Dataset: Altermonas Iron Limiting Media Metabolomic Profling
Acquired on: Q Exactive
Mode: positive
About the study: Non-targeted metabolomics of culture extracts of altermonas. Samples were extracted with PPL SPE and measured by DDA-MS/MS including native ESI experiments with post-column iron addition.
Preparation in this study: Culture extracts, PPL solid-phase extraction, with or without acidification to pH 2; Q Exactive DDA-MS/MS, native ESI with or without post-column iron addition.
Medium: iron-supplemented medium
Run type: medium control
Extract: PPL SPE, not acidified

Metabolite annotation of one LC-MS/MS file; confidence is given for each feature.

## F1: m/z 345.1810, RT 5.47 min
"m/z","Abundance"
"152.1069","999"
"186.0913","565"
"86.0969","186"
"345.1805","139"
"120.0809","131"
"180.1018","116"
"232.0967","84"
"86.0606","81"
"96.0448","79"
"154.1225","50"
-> Likely formula C19H24N2O4 ([M+H]+, ion C19H25N2O4+). Class: Carboxylic acids and derivatives. (p = 0.84).
Annotated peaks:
m/z 345.1805 C19H25N2O4+ (precursor)
m/z 232.0967 C13H14NO3+
m/z 186.0913 C12H12NO+
m/z 180.1018 C10H14NO2+
m/z 154.1225 C9H16NO+
m/z 152.1069 C9H14NO+
m/z 120.0809 C8H10N+
m/z 96.0448 C5H6NO+
m/z 86.0969 C5H12N+
m/z 86.0606 C4H8NO+

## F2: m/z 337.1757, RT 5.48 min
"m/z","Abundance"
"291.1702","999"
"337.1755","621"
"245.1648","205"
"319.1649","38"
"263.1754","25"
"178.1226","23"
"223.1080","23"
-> Likely formula C17H24N2O5 ([M+H]+, ion C17H25N2O5+). Class: Carboxylic acids and derivatives. (p = 0.91).
Annotated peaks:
m/z 337.1755 C17H25N2O5+ (precursor)
m/z 291.1702 C16H23N2O3+
m/z 245.1648 C15H21N2O+

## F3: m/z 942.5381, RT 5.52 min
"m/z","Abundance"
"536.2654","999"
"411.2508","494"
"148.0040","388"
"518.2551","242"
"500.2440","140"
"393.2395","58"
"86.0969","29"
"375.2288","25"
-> No confident match or formula.

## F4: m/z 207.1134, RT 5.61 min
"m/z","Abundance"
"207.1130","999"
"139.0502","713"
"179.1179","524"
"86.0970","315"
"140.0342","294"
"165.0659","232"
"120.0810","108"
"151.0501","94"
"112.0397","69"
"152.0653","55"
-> Composition C11H15N2O2+; not identified further. (p = 0.98).
Annotated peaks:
m/z 207.1130 C11H15N2O2+ (precursor)
m/z 179.1179 C10H15N2O+
m/z 165.0659 C8H9N2O2+
m/z 151.0501 C7H7N2O2+
m/z 139.0502 C6H7N2O2+
m/z 120.0810 C8H10N+
m/z 112.0397 C5H6NO2+
m/z 86.0970 C5H12N+

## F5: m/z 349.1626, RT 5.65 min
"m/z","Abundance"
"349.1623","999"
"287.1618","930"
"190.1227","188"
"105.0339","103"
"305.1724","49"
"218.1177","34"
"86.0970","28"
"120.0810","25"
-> Likely formula C17H26O6 ([M+Na]+, ion C17H26NaO6+). This ion alone may not settle the call. (p = 0.91).
Annotated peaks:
m/z 349.1623 C17H26NaO6+ (precursor)
m/z 305.1724 C16H26NaO4+
m/z 287.1618 C16H24NaO3+
m/z 105.0339 C7H5O+

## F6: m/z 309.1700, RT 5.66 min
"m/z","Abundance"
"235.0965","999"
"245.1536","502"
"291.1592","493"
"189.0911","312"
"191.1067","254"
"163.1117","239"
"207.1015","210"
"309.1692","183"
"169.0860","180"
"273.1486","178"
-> Composition C17H25O5+; not identified further. (p = 0.99).
Annotated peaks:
m/z 309.1692 C17H25O5+ (precursor)
m/z 291.1592 C17H23O4+
m/z 273.1486 C17H21O3+
m/z 245.1536 C16H21O2+
m/z 235.0965 C13H15O4+
m/z 207.1015 C12H15O3+
m/z 191.1067 C12H15O2+
m/z 189.0911 C12H13O2+
m/z 169.0860 C9H13O3+
m/z 163.1117 C11H15O+

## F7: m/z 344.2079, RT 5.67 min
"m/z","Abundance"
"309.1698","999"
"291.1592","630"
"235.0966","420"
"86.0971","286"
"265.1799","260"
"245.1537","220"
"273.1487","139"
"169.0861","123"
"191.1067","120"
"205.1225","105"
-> Composition C17H30NO6+; not identified further. (p = 0.99).
Annotated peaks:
m/z 309.1698 C17H25O5+
m/z 291.1592 C17H23O4+
m/z 273.1487 C17H21O3+
m/z 265.1799 C16H25O3+
m/z 245.1537 C16H21O2+
m/z 169.0861 C9H13O3+

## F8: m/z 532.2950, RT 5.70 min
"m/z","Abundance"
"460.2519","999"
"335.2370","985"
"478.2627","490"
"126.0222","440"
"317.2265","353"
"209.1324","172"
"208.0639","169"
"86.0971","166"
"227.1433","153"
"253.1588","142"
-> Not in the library, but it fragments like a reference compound (CC(CCC(=O)NCCS(=O)(=O)O)C1CCC2C3C(O)CC4CC(=O)CCC4(C)C3CC(O)C12C) offset by +18.0106 = +H2O. (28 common, 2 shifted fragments) That gives C26H46NO8S+. Likely change: water added: a hydrated form, or a less dehydrated ion of the same compound. The scaffold is a hypothesis.
Annotated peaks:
m/z 478.2627 C26H40NO5S+
m/z 460.2519 C26H38NO4S+
m/z 335.2370 C24H31O+
m/z 317.2265 C24H29+
m/z 253.1588 C18H21O+
m/z 227.1433 C16H19O+
m/z 209.1324 C16H17+
m/z 208.0639 C7H14NO4S+
m/z 126.0222 C2H8NO3S+

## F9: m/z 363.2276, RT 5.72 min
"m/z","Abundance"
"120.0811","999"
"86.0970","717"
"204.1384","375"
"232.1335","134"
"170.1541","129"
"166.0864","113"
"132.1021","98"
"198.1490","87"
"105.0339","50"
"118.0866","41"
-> Level 3: related to the [M+H]+ ion of Phe-C6:0, CCCCCC(=O)NC(Cc1ccccc1)C(=O)O, with +C5H9NO (+99.0684 Da). 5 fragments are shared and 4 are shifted. Likely C20H30N2O4, observed as [M+H]+. Treat the relationship as a lead only.
Annotated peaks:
m/z 232.1335 C14H18NO2+
m/z 204.1384 C13H18NO+
m/z 198.1490 C11H20NO2+
m/z 170.1541 C10H20NO+
m/z 166.0864 C9H12NO2+
m/z 132.1021 C6H14NO2+
m/z 120.0811 C8H10N+
m/z 86.0970 C5H12N+

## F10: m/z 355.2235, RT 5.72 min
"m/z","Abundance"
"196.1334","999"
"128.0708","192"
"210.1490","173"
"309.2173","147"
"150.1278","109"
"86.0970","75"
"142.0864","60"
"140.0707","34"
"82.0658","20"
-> Likely formula C18H30N2O5 ([M+H]+, ion C18H31N2O5+). Class: Carboxylic acids and derivatives. (p = 0.93).
Annotated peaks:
m/z 309.2173 C17H29N2O3+
m/z 210.1490 C12H20NO2+
m/z 196.1334 C11H18NO2+
m/z 150.1278 C10H16N+
m/z 142.0864 C7H12NO2+
m/z 128.0708 C6H10NO2+
m/z 86.0970 C5H12N+

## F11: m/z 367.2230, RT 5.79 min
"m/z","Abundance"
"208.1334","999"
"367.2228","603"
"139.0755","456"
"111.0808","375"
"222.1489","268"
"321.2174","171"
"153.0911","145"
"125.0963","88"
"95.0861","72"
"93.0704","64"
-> Likely formula C19H30N2O5 ([M+H]+, ion C19H31N2O5+). Class: Carboxylic acids and derivatives. (p = 0.86).
Annotated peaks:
m/z 367.2228 C19H31N2O5+ (precursor)
m/z 321.2174 C18H29N2O3+
m/z 222.1489 C13H20NO2+
m/z 208.1334 C12H18NO2+
m/z 153.0911 C9H13O2+
m/z 139.0755 C8H11O2+
m/z 125.0963 C8H13O+
m/z 111.0808 C7H11O+
m/z 95.0861 C7H11+
m/z 93.0704 C7H9+

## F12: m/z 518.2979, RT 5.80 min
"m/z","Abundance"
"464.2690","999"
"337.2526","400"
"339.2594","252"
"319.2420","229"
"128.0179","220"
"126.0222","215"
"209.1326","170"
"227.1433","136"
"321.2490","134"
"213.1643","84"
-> No annotation.

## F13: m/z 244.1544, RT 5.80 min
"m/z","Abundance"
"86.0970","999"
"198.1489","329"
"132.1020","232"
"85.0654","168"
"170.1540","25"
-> Composition C12H22NO4+; not identified further. Class: Carboxylic acids and derivatives. (p = 1.00).
Annotated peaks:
m/z 198.1489 C11H20NO2+
m/z 132.1020 C6H14NO2+
m/z 86.0970 C5H12N+
m/z 85.0654 C5H9O+

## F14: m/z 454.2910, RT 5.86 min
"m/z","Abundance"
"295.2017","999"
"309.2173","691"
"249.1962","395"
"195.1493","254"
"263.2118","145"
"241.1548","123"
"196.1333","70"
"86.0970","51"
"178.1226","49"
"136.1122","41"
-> Likely formula C23H39N3O6 ([M+H]+, ion C23H40N3O6+). Class: Carboxylic acids and derivatives. (p = 0.96).
Annotated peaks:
m/z 309.2173 C17H29N2O3+
m/z 295.2017 C16H27N2O3+
m/z 263.2118 C16H27N2O+
m/z 249.1962 C15H25N2O+
m/z 241.1548 C12H21N2O3+
m/z 196.1333 C11H18NO2+
m/z 195.1493 C11H19N2O+
m/z 178.1226 C11H16NO+
m/z 136.1122 C9H14N+
m/z 86.0970 C5H12N+

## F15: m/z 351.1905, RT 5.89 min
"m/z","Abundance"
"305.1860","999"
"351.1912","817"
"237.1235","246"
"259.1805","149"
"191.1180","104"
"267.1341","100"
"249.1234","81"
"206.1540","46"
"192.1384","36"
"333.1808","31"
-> Likely formula C18H26N2O5 ([M+H]+, ion C18H27N2O5+). Class: Carboxylic acids and derivatives. (p = 0.94).
Annotated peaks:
m/z 351.1912 C18H27N2O5+ (precursor)
m/z 305.1860 C17H25N2O3+
m/z 267.1341 C13H19N2O4+
m/z 259.1805 C16H23N2O+
m/z 249.1234 C13H17N2O3+
m/z 237.1235 C12H17N2O3+
m/z 206.1540 C13H20NO+
m/z 191.1180 C11H15N2O+

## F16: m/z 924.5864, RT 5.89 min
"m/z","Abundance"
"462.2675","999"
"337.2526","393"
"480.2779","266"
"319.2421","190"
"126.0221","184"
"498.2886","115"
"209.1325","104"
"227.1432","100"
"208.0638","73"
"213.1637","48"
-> No confident match or formula.

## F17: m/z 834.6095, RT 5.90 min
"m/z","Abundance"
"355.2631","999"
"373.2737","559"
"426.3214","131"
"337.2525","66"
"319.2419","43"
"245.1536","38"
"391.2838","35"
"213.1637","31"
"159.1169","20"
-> Composition C48H84NO10+; not identified further. (p = 0.95).
Annotated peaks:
m/z 426.3214 C24H44NO5+
m/z 373.2737 C24H37O3+
m/z 355.2631 C24H35O2+
m/z 337.2525 C24H33O+
m/z 319.2419 C24H31+

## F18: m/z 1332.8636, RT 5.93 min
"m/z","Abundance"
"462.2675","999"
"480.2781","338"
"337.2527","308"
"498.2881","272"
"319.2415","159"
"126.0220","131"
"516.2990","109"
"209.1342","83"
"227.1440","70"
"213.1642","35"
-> No confident match or formula.

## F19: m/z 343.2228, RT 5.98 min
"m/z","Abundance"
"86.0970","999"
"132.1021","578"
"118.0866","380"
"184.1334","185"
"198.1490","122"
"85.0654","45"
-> Likely formula C17H30N2O5 ([M+H]+, ion C17H31N2O5+). Class: Carboxylic acids and derivatives. (p = 1.00).
Annotated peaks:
m/z 198.1490 C11H20NO2+
m/z 184.1334 C10H18NO2+
m/z 132.1021 C6H14NO2+
m/z 118.0866 C5H12NO2+
m/z 86.0970 C5H12N+
m/z 85.0654 C5H9O+
Chance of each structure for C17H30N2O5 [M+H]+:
CC(C)CC(=O)C(=O)NC(CC(C)C)C(=O)NC(C(=O)O)C(C)C (in silico), p=0.07
CCC(C)C(=O)C(=O)NC(CC(C)C)C(=O)NC(C(=O)O)C(C)C (in silico), p=0.03
other, p=0.90

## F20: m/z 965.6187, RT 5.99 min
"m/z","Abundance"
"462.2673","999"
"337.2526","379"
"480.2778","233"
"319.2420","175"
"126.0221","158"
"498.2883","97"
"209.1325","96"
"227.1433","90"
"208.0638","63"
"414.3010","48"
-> Unknown.

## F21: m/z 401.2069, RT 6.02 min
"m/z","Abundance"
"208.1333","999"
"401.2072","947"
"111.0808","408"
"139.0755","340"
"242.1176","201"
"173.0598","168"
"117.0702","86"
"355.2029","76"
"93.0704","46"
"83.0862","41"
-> Likely formula C22H28N2O5 ([M+H]+, ion C22H29N2O5+). Class: Carboxylic acids and derivatives. (p = 0.84).
Annotated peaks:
m/z 401.2072 C22H29N2O5+ (precursor)
m/z 355.2029 C21H27N2O3+
m/z 242.1176 C15H16NO2+
m/z 208.1333 C12H18NO2+
m/z 173.0598 C11H9O2+
m/z 139.0755 C8H11O2+
m/z 117.0702 C9H9+
m/z 111.0808 C7H11O+
m/z 93.0704 C7H9+
m/z 83.0862 C6H11+

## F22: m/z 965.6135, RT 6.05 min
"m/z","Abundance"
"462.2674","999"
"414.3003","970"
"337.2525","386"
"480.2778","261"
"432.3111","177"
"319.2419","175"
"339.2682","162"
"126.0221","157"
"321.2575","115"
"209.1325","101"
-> Unassigned.

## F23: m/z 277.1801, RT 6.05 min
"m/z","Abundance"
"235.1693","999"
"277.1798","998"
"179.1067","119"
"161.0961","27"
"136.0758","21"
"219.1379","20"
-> Composition C17H25O3+; not identified further. (p = 0.99).
Annotated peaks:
m/z 277.1798 C17H25O3+ (precursor)
m/z 235.1693 C15H23O2+
m/z 179.1067 C11H15O2+

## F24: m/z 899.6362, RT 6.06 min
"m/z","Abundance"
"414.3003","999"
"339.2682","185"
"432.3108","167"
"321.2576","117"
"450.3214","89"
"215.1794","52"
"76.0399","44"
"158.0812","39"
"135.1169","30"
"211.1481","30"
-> Composition C52H87N2O10+; not identified further. Class: Steroids and steroid derivatives. (p = 1.00).
Annotated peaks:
m/z 450.3214 C26H44NO5+
m/z 432.3108 C26H42NO4+
m/z 414.3003 C26H40NO3+
m/z 339.2682 C24H35O+
m/z 321.2576 C24H33+
m/z 215.1794 C16H23+
m/z 76.0399 C2H6NO2+
Chance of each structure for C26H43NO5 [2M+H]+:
glycodeoxycholic acid, CC(CCC(=O)NCC(=O)O)C1CCC2C3CCC4CC(O)CCC4(C)C3CC(O)C12C, p=0.30
Glycoursodeoxycholic acid, CC(CCC(=O)NCC(=O)O)C1CCC2C3C(O)CC4CC(O)CCC4(C)C3CCC12C, p=0.29
Glycohyodeoxycholic acid, CC(CCC(=O)NCC(=O)O)C1CCC2C3CC(O)C4CC(O)CCC4(C)C3CCC12C, p=0.04
other, p=0.37

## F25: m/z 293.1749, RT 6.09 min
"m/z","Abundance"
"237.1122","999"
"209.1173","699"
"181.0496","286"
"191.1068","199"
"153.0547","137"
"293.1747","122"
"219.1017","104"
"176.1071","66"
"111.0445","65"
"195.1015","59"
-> Composition C17H25O4+; not identified further. (p = 0.99).
Annotated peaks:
m/z 293.1747 C17H25O4+ (precursor)
m/z 237.1122 C13H17O4+
m/z 219.1017 C13H15O3+
m/z 209.1173 C12H17O3+
m/z 195.1015 C11H15O3+
m/z 191.1068 C12H15O2+
m/z 181.0496 C9H9O4+
m/z 153.0547 C8H9O3+
m/z 111.0445 C6H7O2+

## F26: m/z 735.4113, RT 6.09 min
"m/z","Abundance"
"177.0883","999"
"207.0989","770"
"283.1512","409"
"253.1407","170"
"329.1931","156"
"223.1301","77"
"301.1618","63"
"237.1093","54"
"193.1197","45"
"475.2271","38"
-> No confident match or formula.

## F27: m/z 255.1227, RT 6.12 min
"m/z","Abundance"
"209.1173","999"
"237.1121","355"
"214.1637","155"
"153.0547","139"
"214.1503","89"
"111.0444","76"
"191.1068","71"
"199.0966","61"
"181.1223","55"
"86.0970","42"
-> Composition C13H19O5+; not identified further. (p = 1.00).
Annotated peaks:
m/z 237.1121 C13H17O4+
m/z 209.1173 C12H17O3+
m/z 199.0966 C10H15O4+
m/z 191.1068 C12H15O2+
m/z 181.1223 C11H17O2+
m/z 153.0547 C8H9O3+
m/z 111.0444 C6H7O2+

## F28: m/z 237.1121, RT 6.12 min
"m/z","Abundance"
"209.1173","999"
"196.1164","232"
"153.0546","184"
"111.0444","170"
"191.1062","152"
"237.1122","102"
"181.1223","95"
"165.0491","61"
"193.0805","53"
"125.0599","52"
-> Composition C13H17O4+; not identified further. (p = 0.99).
Annotated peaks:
m/z 237.1122 C13H17O4+ (precursor)
m/z 209.1173 C12H17O3+
m/z 191.1062 C12H15O2+
m/z 181.1223 C11H17O2+
m/z 153.0546 C8H9O3+
m/z 125.0599 C7H9O2+
m/z 111.0444 C6H7O2+

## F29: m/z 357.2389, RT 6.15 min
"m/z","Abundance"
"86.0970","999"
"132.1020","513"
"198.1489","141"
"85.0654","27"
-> Likely formula C18H32N2O5 ([M+H]+, ion C18H33N2O5+). Class: Carboxylic acids and derivatives. (p = 0.99).
Annotated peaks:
m/z 198.1489 C11H20NO2+
m/z 132.1020 C6H14NO2+
m/z 86.0970 C5H12N+

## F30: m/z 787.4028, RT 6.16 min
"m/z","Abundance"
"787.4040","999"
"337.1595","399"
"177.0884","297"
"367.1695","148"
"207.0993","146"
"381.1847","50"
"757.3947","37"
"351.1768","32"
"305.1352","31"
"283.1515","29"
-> No confident match or formula.

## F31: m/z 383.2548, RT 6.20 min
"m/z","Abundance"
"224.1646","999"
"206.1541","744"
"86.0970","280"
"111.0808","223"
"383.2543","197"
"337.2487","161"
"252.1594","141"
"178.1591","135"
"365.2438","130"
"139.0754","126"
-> Likely formula C20H34N2O5 ([M+H]+, ion C20H35N2O5+). Class: Carboxylic acids and derivatives. (p = 0.84).
Annotated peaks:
m/z 383.2543 C20H35N2O5+ (precursor)
m/z 365.2438 C20H33N2O4+
m/z 337.2487 C19H33N2O3+
m/z 252.1594 C14H22NO3+
m/z 224.1646 C13H22NO2+
m/z 206.1541 C13H20NO+
m/z 178.1591 C12H20N+
m/z 139.0754 C8H11O2+
m/z 111.0808 C7H11O+
m/z 86.0970 C5H12N+

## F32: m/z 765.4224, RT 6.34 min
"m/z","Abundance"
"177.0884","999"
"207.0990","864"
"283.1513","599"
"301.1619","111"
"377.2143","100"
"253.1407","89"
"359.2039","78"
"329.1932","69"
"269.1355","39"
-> No annotation.

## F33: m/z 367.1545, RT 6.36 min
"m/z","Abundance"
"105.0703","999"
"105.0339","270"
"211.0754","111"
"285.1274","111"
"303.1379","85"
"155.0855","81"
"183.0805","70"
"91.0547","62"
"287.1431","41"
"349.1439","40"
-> Tentative composition C22H23O5+. (p = 0.56).
Annotated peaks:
m/z 303.1379 C21H19O2+
m/z 287.1431 C21H19O+
m/z 285.1274 C21H17O+
m/z 211.0754 C14H11O2+
m/z 183.0805 C13H11O+
m/z 155.0855 C12H11+
m/z 105.0703 C8H9+
m/z 105.0339 C7H5O+
m/z 91.0547 C7H7+

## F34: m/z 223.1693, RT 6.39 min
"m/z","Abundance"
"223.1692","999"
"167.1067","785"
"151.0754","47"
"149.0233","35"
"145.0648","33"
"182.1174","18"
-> Likely formula C14H22O2 ([M+H]+, ion C14H23O2+). (p = 0.99).
Annotated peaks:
m/z 223.1692 C14H23O2+ (precursor)
m/z 167.1067 C10H15O2+
m/z 151.0754 C9H11O2+
Chance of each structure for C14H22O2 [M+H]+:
2,5-Di-tert-butylhydroquinone, CC(C)(C)c1cc(O)c(C(C)(C)C)cc1O, p=0.22
2,6-Di-tert-butylhydroquinone, CC(C)(C)c1cc(O)cc(C(C)(C)C)c1O, p=0.08
3,5-ditert-butylbenzene-1,2-diol, CC(C)(C)c1cc(O)c(O)c(C(C)(C)C)c1, p=0.04
2,5-dibutylbenzene-1,3-diol, CCCCc1cc(O)c(CCCC)c(O)c1, p=0.04
other, p=0.62

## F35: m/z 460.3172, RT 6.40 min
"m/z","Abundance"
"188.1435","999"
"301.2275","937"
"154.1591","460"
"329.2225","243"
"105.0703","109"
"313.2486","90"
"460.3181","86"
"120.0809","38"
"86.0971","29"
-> Composition C26H42N3O4+; not identified further. Class: Carboxylic acids and derivatives. (p = 0.99).
Annotated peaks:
m/z 460.3181 C26H42N3O4+ (precursor)
m/z 329.2225 C20H29N2O2+
m/z 313.2486 C17H33N2O3+
m/z 301.2275 C19H29N2O+
m/z 188.1435 C13H18N+
m/z 154.1591 C10H20N+
m/z 105.0703 C8H9+

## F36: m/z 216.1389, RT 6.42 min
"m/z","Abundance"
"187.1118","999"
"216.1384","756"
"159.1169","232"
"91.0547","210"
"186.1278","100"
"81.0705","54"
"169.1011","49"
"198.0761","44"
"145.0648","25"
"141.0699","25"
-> Composition C14H18NO+; not identified further. (p = 1.00).
Annotated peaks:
m/z 216.1384 C14H18NO+ (precursor)
m/z 187.1118 C13H15O+
m/z 186.1278 C13H16N+
m/z 169.1011 C13H13+
m/z 159.1169 C12H15+
m/z 91.0547 C7H7+
m/z 81.0705 C6H9+

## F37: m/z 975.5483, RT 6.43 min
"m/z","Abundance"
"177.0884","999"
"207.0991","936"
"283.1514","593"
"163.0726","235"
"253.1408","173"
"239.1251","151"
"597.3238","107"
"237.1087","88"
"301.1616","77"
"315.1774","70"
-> Not annotated.

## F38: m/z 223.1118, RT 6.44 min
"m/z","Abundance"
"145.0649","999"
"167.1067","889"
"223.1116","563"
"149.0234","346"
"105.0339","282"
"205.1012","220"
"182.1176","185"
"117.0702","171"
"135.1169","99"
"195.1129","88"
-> Composition C16H15O+; not identified further. (p = 1.00).
Annotated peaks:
m/z 223.1116 C16H15O+ (precursor)
m/z 205.1012 C16H13+
m/z 145.0649 C10H9O+
m/z 117.0702 C9H9+
m/z 105.0339 C7H5O+
